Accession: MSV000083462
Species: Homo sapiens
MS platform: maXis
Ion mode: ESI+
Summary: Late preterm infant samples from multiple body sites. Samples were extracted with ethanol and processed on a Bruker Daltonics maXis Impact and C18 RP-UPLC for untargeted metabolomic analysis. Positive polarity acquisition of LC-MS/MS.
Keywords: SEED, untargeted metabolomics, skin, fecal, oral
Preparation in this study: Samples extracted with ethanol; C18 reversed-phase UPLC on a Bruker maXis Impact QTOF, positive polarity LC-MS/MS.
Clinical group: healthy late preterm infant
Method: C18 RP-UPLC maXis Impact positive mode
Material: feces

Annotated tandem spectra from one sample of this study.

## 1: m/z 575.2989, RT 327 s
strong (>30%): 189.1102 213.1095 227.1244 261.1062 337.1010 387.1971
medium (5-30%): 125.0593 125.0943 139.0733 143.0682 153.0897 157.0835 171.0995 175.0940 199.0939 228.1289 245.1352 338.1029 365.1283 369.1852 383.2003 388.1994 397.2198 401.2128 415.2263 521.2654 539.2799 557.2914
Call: Best formula C29H35FN10O2 as [M+H]+; not identified further.

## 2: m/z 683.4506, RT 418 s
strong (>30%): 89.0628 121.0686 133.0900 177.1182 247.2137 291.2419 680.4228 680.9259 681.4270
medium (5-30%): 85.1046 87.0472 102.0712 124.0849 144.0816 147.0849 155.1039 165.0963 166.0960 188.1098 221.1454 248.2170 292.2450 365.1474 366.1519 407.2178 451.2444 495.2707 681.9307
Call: No confident match or formula.

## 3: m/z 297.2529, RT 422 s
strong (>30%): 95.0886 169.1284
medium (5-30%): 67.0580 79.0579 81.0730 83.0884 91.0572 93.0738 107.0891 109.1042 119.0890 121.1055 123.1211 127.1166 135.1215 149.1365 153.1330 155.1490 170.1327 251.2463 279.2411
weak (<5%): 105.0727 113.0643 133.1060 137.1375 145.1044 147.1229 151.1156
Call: Unassigned.
